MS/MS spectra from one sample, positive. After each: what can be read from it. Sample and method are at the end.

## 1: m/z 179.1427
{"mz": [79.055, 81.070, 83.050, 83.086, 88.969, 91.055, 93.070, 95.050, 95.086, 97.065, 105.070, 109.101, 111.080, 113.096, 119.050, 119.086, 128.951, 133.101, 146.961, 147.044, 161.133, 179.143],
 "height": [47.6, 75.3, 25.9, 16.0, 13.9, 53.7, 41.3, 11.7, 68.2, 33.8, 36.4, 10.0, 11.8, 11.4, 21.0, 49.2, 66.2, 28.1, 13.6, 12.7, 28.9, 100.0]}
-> Ion formula C12H19O+; adduct and structure open. Eluted at 6.4 min.
Peaks:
  79.055 = C6H7+
  81.070 = C6H9+ (loss of C6H10O)
  83.050 = C5H7O+ (loss of C7H12)
  83.086 = C6H11+ (loss of C6H8O)
  91.055 = C7H7+ (loss of C5H12O)
  93.070 = C7H9+ (loss of C5H10O)
  95.050 = C6H7O+ (loss of C6H12)
  95.086 = C7H11+ (loss of C5H8O)
  97.065 = C6H9O+ (loss of C6H10)
  105.070 = C8H9+ (loss of C4H10O)
  109.101 = C8H13+ (loss of C4H6O)
  111.080 = C7H11O+ (loss of C5H8)
  113.096 = C7H13O+ (loss of C5H6)
  119.086 = C9H11+ (loss of C3H8O)
  133.101 = C10H13+ (loss of C2H6O)
  161.133 = C12H17+ (loss of H2O)
  179.143 = precursor

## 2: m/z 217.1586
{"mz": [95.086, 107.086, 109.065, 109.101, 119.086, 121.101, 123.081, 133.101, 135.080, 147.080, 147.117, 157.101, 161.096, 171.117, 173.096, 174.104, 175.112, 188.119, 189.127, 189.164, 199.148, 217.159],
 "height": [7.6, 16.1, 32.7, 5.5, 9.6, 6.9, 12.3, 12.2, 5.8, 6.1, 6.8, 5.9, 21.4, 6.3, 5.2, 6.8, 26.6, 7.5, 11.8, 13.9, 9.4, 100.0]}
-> Ion formula C15H21O+; adduct and structure open. Eluted at 6.5 min.
Peaks:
  95.086 = C7H11+
  107.086 = C8H11+
  109.065 = C7H9O+
  109.101 = C8H13+
  119.086 = C9H11+ (loss of C6H10O)
  121.101 = C9H13+ (loss of C6H8O)
  123.081 = C8H11O+ (loss of C7H10)
  133.101 = C10H13+ (loss of C5H8O)
  135.080 = C9H11O+ (loss of C6H10)
  147.080 = C10H11O+ (loss of C5H10)
  147.117 = C11H15+ (loss of C4H6O)
  157.101 = C12H13+ (loss of C3H8O)
  161.096 = C11H13O+ (loss of C4H8)
  171.117 = C13H15+ (loss of C2H6O)
  173.096 = C12H13O+ (loss of C3H8)
  174.104 = C12H14O+•
  175.112 = C12H15O+ (loss of C3H6)
  188.119 = C13H16O+•
  189.127 = C13H17O+ (loss of C2H4)
  189.164 = C14H21+ (loss of CO)
  199.148 = C15H19+ (loss of H2O)
  217.159 = precursor

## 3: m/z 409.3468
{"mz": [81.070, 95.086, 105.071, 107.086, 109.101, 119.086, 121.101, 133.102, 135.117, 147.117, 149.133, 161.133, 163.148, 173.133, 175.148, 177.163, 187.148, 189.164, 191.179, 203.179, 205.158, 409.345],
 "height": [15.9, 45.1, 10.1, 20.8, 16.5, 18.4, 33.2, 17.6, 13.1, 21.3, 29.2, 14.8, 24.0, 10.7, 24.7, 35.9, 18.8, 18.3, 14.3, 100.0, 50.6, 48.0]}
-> Ion formula C29H45O+; adduct and structure open. Class: Prenol lipids. Eluted at 6.5 min.
Peaks:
  81.070 = C6H9+
  95.086 = C7H11+
  105.071 = C8H9+
  107.086 = C8H11+
  109.101 = C8H13+
  119.086 = C9H11+
  121.101 = C9H13+
  133.102 = C10H13+
  135.117 = C10H15+
  147.117 = C11H15+
  149.133 = C11H17+
  161.133 = C12H17+
  163.148 = C12H19+
  173.133 = C13H17+
  175.148 = C13H19+
  177.163 = C13H21+
  187.148 = C14H19+
  189.164 = C14H21+
  191.179 = C14H23+
  203.179 = C15H23+
  205.158 = C14H21O+
  409.345 = precursor

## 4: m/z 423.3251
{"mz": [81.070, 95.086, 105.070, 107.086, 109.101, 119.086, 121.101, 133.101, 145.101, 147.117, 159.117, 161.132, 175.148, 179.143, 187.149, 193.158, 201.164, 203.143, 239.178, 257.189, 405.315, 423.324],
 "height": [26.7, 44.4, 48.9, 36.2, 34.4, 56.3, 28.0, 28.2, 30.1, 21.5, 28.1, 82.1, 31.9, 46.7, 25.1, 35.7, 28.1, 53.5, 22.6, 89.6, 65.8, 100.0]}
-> Unknown. Eluted at 6.5 min.

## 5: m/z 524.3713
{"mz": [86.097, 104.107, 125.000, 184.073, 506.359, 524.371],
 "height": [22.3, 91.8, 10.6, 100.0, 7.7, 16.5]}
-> LPC 18:0, C26H54NO7P, [M+H]+; lysophosphatidylcholine by its class-specific fragments. Eluted at 6.7 min.
Peaks:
  86.097 = C5H12N+
  104.107 = C5H14NO+
  125.000 = C2H6O4P+
  184.073 = C5H15NO4P+
  506.359 = C26H53NO6P+ (loss of H2O)
  524.371 = precursor

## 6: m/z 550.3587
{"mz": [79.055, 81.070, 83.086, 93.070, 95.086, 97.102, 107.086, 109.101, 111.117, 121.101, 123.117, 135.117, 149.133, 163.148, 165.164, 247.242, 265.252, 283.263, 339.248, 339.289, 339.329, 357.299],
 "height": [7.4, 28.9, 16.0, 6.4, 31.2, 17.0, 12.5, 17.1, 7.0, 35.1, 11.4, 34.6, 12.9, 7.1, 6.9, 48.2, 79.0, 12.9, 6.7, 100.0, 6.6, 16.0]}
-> C27H52NO10+; most likely C27H48O10 as [M+NH4]+. No structure assigned. Eluted at 6.7 min.
Structure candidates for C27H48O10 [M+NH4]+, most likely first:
  CCCCCCCCC=CCCCCCCCC(=O)OCC(O)COC1OC(C(=O)O)C(O)C(O)C1O (in silico) (0.06)
  CCCCCCCCC=CCCCCCCCC(=O)OCC(CO)OC1OC(C(=O)O)C(O)C(O)C1O (in silico) (0.06)
  none of these (0.88)
Peaks:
  79.055 = C6H7+
  81.070 = C6H9+
  83.086 = C6H11+
  93.070 = C7H9+
  95.086 = C7H11+
  97.102 = C7H13+
  107.086 = C8H11+
  109.101 = C8H13+
  111.117 = C8H15+
  121.101 = C9H13+
  123.117 = C9H15+
  135.117 = C10H15+
  149.133 = C11H17+
  163.148 = C12H19+
  165.164 = C12H21+
  247.242 = C18H31+
  265.252 = C18H33O+
  283.263 = C18H35O2+
  339.289 = C21H39O3+
  357.299 = C21H41O4+

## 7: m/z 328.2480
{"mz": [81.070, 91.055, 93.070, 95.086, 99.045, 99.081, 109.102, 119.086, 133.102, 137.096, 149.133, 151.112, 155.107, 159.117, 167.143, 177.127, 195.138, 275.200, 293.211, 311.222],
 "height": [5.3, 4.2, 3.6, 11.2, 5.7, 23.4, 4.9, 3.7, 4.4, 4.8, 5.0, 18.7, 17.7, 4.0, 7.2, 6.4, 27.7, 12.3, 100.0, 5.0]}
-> Ion formula C18H34NO4+; adduct and structure open. Eluted at 6.8 min.
Peaks:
  81.070 = C6H9+
  91.055 = C7H7+
  95.086 = C7H11+
  99.045 = C5H7O2+
  99.081 = C6H11O+
  109.102 = C8H13+
  133.102 = C10H13+
  137.096 = C9H13O+
  149.133 = C11H17+
  151.112 = C10H15O+
  155.107 = C9H15O2+
  167.143 = C11H19O+
  177.127 = C12H17O+
  195.138 = C12H19O2+
  275.200 = C18H27O2+ (loss of 2 H2O + NH3)
  293.211 = C18H29O3+ (loss of H2O + NH3)
  311.222 = C18H31O4+ (loss of NH3)

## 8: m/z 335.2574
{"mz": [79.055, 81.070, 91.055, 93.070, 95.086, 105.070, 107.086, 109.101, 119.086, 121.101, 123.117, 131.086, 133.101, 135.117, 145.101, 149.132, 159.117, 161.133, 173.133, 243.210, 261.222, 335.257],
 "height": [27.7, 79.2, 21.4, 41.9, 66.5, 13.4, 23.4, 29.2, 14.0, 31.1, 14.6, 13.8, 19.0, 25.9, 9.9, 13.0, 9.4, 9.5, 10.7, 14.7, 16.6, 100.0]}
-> Ion formula C21H35O3+; adduct and structure open. Eluted at 7.0 min.
Peaks:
  79.055 = C6H7+
  81.070 = C6H9+
  91.055 = C7H7+
  93.070 = C7H9+
  95.086 = C7H11+
  105.070 = C8H9+
  107.086 = C8H11+
  109.101 = C8H13+
  119.086 = C9H11+
  121.101 = C9H13+
  123.117 = C9H15+
  131.086 = C10H11+
  133.101 = C10H13+
  135.117 = C10H15+
  145.101 = C11H13+
  149.132 = C11H17+
  159.117 = C12H15+
  161.133 = C12H17+
  173.133 = C13H17+
  243.210 = C18H27+ (loss of C3H8O3)
  261.222 = C18H29O+ (loss of C3H6O2)
  335.257 = precursor

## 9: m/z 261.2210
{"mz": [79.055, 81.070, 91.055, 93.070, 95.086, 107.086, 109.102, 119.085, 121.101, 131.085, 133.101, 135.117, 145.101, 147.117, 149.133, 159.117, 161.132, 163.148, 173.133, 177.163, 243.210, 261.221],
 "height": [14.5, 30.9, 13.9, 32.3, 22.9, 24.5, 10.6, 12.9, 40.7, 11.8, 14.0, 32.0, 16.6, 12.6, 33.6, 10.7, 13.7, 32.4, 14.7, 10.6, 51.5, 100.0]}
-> Ion formula C18H29O+; adduct and structure open. Co-elutes with scan 8, which gives this ion as a fragment: possibly formed in the source. Eluted at 7.0 min.
Peaks:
  79.055 = C6H7+
  81.070 = C6H9+
  91.055 = C7H7+
  93.070 = C7H9+
  95.086 = C7H11+
  107.086 = C8H11+
  109.102 = C8H13+
  119.085 = C9H11+
  121.101 = C9H13+
  131.085 = C10H11+
  133.101 = C10H13+
  135.117 = C10H15+
  145.101 = C11H13+
  147.117 = C11H15+
  149.133 = C11H17+
  159.117 = C12H15+
  161.132 = C12H17+
  163.148 = C12H19+ (loss of C6H10O)
  173.133 = C13H17+ (loss of C5H12O)
  177.163 = C13H21+ (loss of C5H8O)
  243.210 = C18H27+ (loss of H2O)
  261.221 = precursor

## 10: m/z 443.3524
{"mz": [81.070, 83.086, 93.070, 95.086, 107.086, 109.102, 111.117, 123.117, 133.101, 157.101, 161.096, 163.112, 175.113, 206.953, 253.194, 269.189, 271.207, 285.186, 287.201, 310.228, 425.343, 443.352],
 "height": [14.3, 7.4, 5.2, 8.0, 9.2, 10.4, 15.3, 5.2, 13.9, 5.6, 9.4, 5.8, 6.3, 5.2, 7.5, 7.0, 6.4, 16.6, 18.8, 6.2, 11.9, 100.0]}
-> Ion formula C29H47O3+; adduct and structure open. Eluted at 7.1 min.
Peaks:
  81.070 = C6H9+
  83.086 = C6H11+
  93.070 = C7H9+
  95.086 = C7H11+
  107.086 = C8H11+
  109.102 = C8H13+
  111.117 = C8H15+
  123.117 = C9H15+
  133.101 = C10H13+
  157.101 = C12H13+
  161.096 = C11H13O+
  163.112 = C11H15O+
  175.113 = C12H15O+
  271.207 = C19H27O+
  285.186 = C19H25O2+
  287.201 = C19H27O2+
  310.228 = C22H30O+•
  425.343 = C29H45O2+ (loss of H2O)
  443.352 = precursor

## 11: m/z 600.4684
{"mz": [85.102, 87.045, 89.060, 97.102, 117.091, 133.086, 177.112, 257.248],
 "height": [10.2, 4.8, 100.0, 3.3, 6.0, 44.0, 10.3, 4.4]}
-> C30H62O10, [M+NH4]+: Polidocanol or an isomer (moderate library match). CCCCCCCCCCCCOCCOCCOCCOCCOCCOCCOCCOCCOCCO Chain, branch and double-bond positions are not determined. Belongs to Organic oxygen compounds > Organooxygen compounds. Eluted at 7.1 min.
Peaks:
  85.102 = C6H13+
  89.060 = C4H9O2+
  117.091 = C6H13O2+
  133.086 = C6H13O3+
  177.112 = C8H17O4+
  257.248 = C16H33O2+

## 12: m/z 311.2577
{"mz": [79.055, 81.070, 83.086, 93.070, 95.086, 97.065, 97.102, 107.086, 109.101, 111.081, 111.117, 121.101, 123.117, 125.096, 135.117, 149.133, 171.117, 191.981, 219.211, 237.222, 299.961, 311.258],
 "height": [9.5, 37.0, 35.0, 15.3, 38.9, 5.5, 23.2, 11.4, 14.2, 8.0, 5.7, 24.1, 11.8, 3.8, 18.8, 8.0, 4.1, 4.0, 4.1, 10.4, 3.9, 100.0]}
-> Ion formula C19H35O3+; adduct and structure open. Class: Glycerolipids. Eluted at 7.3 min.
Peaks:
  79.055 = C6H7+
  81.070 = C6H9+
  83.086 = C6H11+
  93.070 = C7H9+
  95.086 = C7H11+
  97.065 = C6H9O+
  97.102 = C7H13+
  107.086 = C8H11+
  109.101 = C8H13+
  111.081 = C7H11O+
  111.117 = C8H15+
  121.101 = C9H13+
  123.117 = C9H15+
  125.096 = C8H13O+
  135.117 = C10H15+
  149.133 = C11H17+
  171.117 = C13H15+
  219.211 = C16H27+ (loss of C3H8O3)
  237.222 = C16H29O+ (loss of C3H6O2)
  311.258 = precursor

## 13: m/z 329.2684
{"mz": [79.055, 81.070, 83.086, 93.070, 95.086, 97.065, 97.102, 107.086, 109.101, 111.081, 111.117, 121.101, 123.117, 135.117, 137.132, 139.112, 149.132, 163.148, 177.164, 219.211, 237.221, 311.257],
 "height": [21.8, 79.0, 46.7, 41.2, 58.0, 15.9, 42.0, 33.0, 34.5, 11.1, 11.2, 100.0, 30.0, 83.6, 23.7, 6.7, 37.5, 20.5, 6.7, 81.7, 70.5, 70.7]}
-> C19H37O4+; most likely C19H36O4 as [M+H]+. No structure assigned. Class: Glycerolipids. Eluted at 7.3 min.
Peaks:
  79.055 = C6H7+
  81.070 = C6H9+
  83.086 = C6H11+
  93.070 = C7H9+
  95.086 = C7H11+
  97.065 = C6H9O+
  97.102 = C7H13+
  107.086 = C8H11+
  109.101 = C8H13+
  111.081 = C7H11O+
  111.117 = C8H15+
  121.101 = C9H13+
  123.117 = C9H15+
  135.117 = C10H15+
  137.132 = C10H17+
  139.112 = C9H15O+
  149.132 = C11H17+
  163.148 = C12H19+
  177.164 = C13H21+
  219.211 = C16H27+
  237.221 = C16H29O+ (loss of C3H8O3)
  311.257 = C19H35O3+ (loss of H2O)

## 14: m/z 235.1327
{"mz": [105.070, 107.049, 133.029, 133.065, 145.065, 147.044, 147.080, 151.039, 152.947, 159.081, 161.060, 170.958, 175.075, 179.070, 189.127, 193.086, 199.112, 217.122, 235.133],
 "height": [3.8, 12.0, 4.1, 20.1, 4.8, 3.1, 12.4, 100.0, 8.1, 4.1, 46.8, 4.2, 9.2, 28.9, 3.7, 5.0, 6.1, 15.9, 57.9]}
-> Ion formula C14H19O3+; adduct and structure open. Eluted at 7.4 min.
Peaks:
  107.049 = C7H7O+
  133.029 = C8H5O2+
  133.065 = C9H9O+
  145.065 = C10H9O+ (loss of C4H10O2)
  147.080 = C10H11O+ (loss of C4H8O2)
  151.039 = C8H7O3+ (loss of C6H12)
  159.081 = C11H11O+ (loss of C3H8O2)
  161.060 = C10H9O2+ (loss of C4H10O)
  175.075 = C11H11O2+ (loss of C3H8O)
  179.070 = C10H11O3+ (loss of C4H8)
  193.086 = C11H13O3+ (loss of C3H6)
  199.112 = C14H15O+ (loss of 2 H2O)
  217.122 = C14H17O2+ (loss of H2O)
  235.133 = precursor

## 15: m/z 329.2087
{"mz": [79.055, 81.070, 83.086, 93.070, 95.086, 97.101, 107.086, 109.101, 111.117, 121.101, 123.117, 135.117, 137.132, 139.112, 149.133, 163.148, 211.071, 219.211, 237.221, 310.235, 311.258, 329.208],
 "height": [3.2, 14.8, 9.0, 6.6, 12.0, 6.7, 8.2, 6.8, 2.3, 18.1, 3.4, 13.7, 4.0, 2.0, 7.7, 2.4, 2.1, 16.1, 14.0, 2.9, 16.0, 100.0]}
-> Ion formula C19H30NaO3+; adduct and structure open. Another ion of the same compound would help confirm this. Eluted at 7.4 min.
Peaks:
  79.055 = C6H7+
  81.070 = C6H9+
  83.086 = C6H11+
  93.070 = C7H9+
  95.086 = C7H11+
  97.101 = C7H13+
  107.086 = C8H11+
  109.101 = C8H13+
  111.117 = C8H15+
  121.101 = C9H13+
  123.117 = C9H15+
  135.117 = C10H15+
  137.132 = C10H17+
  139.112 = C9H15O+
  149.133 = C11H17+
  163.148 = C12H19+
  219.211 = C16H27+
  237.221 = C16H29O+ (loss of C3HNaO2)
  329.208 = precursor

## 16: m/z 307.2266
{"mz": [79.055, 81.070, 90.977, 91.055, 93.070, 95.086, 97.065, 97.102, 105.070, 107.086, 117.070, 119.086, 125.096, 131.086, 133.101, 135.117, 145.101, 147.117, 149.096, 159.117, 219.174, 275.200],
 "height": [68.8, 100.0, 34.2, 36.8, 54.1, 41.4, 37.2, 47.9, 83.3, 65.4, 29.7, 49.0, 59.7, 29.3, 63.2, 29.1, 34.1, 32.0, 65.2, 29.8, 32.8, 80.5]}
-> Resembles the [M+H-2H2O]+ spectrum of FA 18:2;O3 (m/z 293.2111); the precursor differs by +CH2. 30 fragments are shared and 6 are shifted. That gives C19H31O3+. Likely change: one more CH2 (methylated form or homolog). The scaffold is a hypothesis. Eluted at 7.4 min.
Peaks:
  79.055 = C6H7+
  81.070 = C6H9+
  91.055 = C7H7+
  93.070 = C7H9+
  95.086 = C7H11+
  97.065 = C6H9O+
  97.102 = C7H13+
  105.070 = C8H9+
  107.086 = C8H11+
  117.070 = C9H9+
  119.086 = C9H11+
  125.096 = C8H13O+
  131.086 = C10H11+
  133.101 = C10H13+
  135.117 = C10H15+
  145.101 = C11H13+
  147.117 = C11H15+
  149.096 = C10H13O+
  159.117 = C12H15+
  275.200 = C18H27O2+ (loss of CH4O)

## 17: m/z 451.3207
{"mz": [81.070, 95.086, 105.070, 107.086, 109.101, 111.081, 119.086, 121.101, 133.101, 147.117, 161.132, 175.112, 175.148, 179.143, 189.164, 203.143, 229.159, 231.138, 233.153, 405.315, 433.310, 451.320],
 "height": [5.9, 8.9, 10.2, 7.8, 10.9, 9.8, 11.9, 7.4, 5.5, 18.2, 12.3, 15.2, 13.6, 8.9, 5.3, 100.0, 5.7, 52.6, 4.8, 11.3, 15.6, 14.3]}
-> Ion formula C30H43O3+; adduct and structure open. Eluted at 7.5 min.
Peaks:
  81.070 = C6H9+
  95.086 = C7H11+
  105.070 = C8H9+
  107.086 = C8H11+
  109.101 = C8H13+
  111.081 = C7H11O+
  119.086 = C9H11+
  121.101 = C9H13+
  133.101 = C10H13+
  147.117 = C11H15+
  161.132 = C12H17+
  175.112 = C12H15O+
  175.148 = C13H19+
  179.143 = C12H19O+
  189.164 = C14H21+
  203.143 = C14H19O+
  229.159 = C16H21O+
  231.138 = C15H19O2+
  233.153 = C15H21O2+
  405.315 = C29H41O+ (loss of CH2O2)
  433.310 = C30H41O2+ (loss of H2O)
  451.320 = precursor

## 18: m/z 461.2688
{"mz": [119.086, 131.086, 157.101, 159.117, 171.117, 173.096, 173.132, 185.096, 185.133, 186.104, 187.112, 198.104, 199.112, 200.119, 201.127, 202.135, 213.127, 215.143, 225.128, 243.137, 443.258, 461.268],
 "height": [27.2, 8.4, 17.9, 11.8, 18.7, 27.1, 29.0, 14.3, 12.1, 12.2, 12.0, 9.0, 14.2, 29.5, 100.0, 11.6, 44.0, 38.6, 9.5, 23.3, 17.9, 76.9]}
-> Tentative composition C30H37O4+. Eluted at 7.5 min.
Peaks:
  119.086 = C9H11+
  131.086 = C10H11+
  157.101 = C12H13+
  159.117 = C12H15+
  171.117 = C13H15+
  173.096 = C12H13O+
  173.132 = C13H17+
  185.096 = C13H13O+
  185.133 = C14H17+
  186.104 = C13H14O+•
  187.112 = C13H15O+
  199.112 = C14H15O+
  200.119 = C14H16O+•
  201.127 = C14H17O+
  202.135 = C14H18O+•
  213.127 = C15H17O+
  215.143 = C15H19O+
  225.128 = C16H17O+
  243.137 = C16H19O2+
  443.258 = C30H35O3+ (loss of H2O)
  461.268 = precursor

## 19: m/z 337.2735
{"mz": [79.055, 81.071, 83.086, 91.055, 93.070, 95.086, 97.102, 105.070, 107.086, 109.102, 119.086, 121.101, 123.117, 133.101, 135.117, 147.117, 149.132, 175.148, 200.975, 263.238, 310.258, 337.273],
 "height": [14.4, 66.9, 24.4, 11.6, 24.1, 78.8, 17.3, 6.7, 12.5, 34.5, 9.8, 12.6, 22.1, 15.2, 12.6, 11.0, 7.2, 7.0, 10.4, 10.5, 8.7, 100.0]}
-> Ion formula C21H37O3+; adduct and structure open. Eluted at 7.6 min.
Peaks:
  79.055 = C6H7+
  81.071 = C6H9+
  83.086 = C6H11+
  91.055 = C7H7+
  93.070 = C7H9+
  95.086 = C7H11+
  97.102 = C7H13+
  105.070 = C8H9+
  107.086 = C8H11+
  109.102 = C8H13+
  119.086 = C9H11+
  121.101 = C9H13+
  123.117 = C9H15+
  133.101 = C10H13+
  135.117 = C10H15+
  147.117 = C11H15+
  149.132 = C11H17+
  175.148 = C13H19+
  263.238 = C18H31O+ (loss of C3H6O2)
  337.273 = precursor

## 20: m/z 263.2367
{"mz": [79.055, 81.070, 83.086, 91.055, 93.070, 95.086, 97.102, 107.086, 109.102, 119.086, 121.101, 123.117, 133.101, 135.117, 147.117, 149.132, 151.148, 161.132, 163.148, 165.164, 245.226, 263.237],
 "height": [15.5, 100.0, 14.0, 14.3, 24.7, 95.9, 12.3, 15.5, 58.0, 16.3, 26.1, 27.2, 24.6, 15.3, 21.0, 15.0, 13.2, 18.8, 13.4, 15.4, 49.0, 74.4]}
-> Ion formula C18H31O+; adduct and structure open. Class: Fatty Acyls. Eluted at 7.6 min.
Peaks:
  79.055 = C6H7+
  81.070 = C6H9+
  83.086 = C6H11+
  91.055 = C7H7+
  93.070 = C7H9+
  95.086 = C7H11+
  97.102 = C7H13+
  107.086 = C8H11+
  109.102 = C8H13+
  119.086 = C9H11+
  121.101 = C9H13+
  123.117 = C9H15+
  133.101 = C10H13+
  135.117 = C10H15+
  147.117 = C11H15+
  149.132 = C11H17+
  151.148 = C11H19+
  161.132 = C12H17+
  163.148 = C12H19+
  165.164 = C12H21+ (loss of C6H10O)
  245.226 = C18H29+ (loss of H2O)
  263.237 = precursor

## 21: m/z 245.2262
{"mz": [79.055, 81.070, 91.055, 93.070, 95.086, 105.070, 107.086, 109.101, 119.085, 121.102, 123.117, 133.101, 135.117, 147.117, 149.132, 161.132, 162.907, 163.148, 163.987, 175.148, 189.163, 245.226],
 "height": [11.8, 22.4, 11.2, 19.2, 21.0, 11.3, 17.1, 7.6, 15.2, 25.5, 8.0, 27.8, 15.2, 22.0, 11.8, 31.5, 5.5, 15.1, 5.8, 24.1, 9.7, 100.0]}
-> Ion formula C18H29+; adduct and structure open. Possibly an in-source product of scan 20. Eluted at 7.6 min.
Peaks:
  79.055 = C6H7+
  81.070 = C6H9+
  91.055 = C7H7+
  93.070 = C7H9+
  95.086 = C7H11+
  105.070 = C8H9+
  107.086 = C8H11+
  109.101 = C8H13+
  119.085 = C9H11+
  121.102 = C9H13+
  123.117 = C9H15+
  133.101 = C10H13+
  135.117 = C10H15+
  147.117 = C11H15+ (loss of C7H14)
  149.132 = C11H17+ (loss of C7H12)
  161.132 = C12H17+ (loss of C6H12)
  163.148 = C12H19+ (loss of C6H10)
  175.148 = C13H19+ (loss of C5H10)
  189.163 = C14H21+ (loss of C4H8)
  245.226 = precursor

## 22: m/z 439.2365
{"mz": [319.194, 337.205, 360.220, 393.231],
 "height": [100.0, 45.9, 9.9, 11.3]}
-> Unassigned. Eluted at 7.6 min.

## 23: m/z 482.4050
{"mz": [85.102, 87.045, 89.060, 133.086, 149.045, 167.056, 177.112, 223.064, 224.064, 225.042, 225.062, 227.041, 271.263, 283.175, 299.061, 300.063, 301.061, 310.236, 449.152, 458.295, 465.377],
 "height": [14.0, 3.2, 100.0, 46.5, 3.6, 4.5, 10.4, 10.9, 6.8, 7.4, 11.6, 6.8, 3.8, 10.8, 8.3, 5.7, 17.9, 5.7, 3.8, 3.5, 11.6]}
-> C25H56NO7+; most likely C25H52O7 as [M+NH4]+. No structure assigned. Class: Organooxygen compounds. Eluted at 7.9 min.
Structure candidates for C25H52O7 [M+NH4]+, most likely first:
  CCCCCCCCCCCCCOCCOCCOCCOCCOCCOCCO (0.30)
  CC(C)CCCCCCCCCCOCCOCCOCCOCCOCCOCCO (0.09)
  none of these (0.61)
Peaks:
  85.102 = C6H13+
  167.056 = C5H11O6+
  283.175 = C12H27O7+

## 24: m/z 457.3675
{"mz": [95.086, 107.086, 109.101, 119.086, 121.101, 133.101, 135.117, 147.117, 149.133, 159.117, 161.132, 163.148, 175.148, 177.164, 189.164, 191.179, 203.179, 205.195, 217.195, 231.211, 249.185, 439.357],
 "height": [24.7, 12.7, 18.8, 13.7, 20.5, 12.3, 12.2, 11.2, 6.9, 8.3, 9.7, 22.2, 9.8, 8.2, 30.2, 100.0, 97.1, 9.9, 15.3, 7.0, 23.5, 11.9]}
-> C30H49O3+; most likely C30H48O3 as [M+H]+. No structure assigned. Class: Prenol lipids. Eluted at 8.1 min.
Structure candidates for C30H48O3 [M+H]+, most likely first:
  Oleanolic acid, CC1(C)CCC2(C(=O)O)CCC3(C)C(=CCC4C5(C)CCC(O)C(C)(C)C5CCC43C)C2C1 (0.30)
  Ursolic acid, CC1CCC2(C(=O)O)CCC3(C)C(=CCC4C5(C)CCC(O)C(C)(C)C5CCC43C)C2C1C (0.15)
  CC(C)=C1CCC2(C(=O)O)CCC3(C)C(CCC4C5(C)CCC(O)C(C)(C)C5CCC43C)C12 (0.08)
  28-oxoallobetulin, CC1(C)CCC23CCC4(C)C(CCC5C6(C)CCC(O)C(C)(C)C6CCC54C)C2C1OC3=O (0.04)
  Maprounic acid, CC1(C)CCC2(C(=O)O)CC=C3C(C)(CCC4C3(C)CCC3C(C)(C)C(O)CCC43C)C2C1 (0.03)
  none of these (0.40)
Peaks:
  95.086 = C7H11+
  107.086 = C8H11+
  109.101 = C8H13+
  119.086 = C9H11+
  121.101 = C9H13+
  133.101 = C10H13+
  135.117 = C10H15+
  147.117 = C11H15+
  149.133 = C11H17+
  159.117 = C12H15+
  161.132 = C12H17+
  163.148 = C12H19+
  175.148 = C13H19+
  177.164 = C13H21+
  189.164 = C14H21+
  191.179 = C14H23+
  203.179 = C15H23+
  205.195 = C15H25+
  217.195 = C16H25+
  231.211 = C17H27+
  249.185 = C16H25O2+
  439.357 = C30H47O2+ (loss of H2O)

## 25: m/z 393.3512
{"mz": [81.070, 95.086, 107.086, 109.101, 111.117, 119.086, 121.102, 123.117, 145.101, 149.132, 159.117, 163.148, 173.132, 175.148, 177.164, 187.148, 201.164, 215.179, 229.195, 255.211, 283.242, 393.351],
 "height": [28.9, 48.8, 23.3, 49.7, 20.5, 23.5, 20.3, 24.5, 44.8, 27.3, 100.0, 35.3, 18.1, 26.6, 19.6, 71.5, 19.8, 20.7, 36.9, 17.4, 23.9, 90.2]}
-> Ion formula C29H45+; adduct and structure open. Eluted at 8.1 min.
Peaks:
  81.070 = C6H9+
  95.086 = C7H11+
  107.086 = C8H11+
  109.101 = C8H13+
  111.117 = C8H15+
  119.086 = C9H11+
  121.102 = C9H13+
  123.117 = C9H15+
  145.101 = C11H13+
  149.132 = C11H17+
  159.117 = C12H15+
  163.148 = C12H19+
  173.132 = C13H17+
  175.148 = C13H19+
  177.164 = C13H21+
  187.148 = C14H19+
  201.164 = C15H21+
  215.179 = C16H23+
  229.195 = C17H25+
  255.211 = C19H27+
  283.242 = C21H31+
  393.351 = precursor

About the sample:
Species: Stachytarpheta cayennensis
MS platform: Q Exactive
Sample: latitude and longitude as deposited: 21.62 N, 158.02 W; extract: methanol-water (4:1); method: C18 reverse phase, positive mode, Q Exactive; material: plant
Data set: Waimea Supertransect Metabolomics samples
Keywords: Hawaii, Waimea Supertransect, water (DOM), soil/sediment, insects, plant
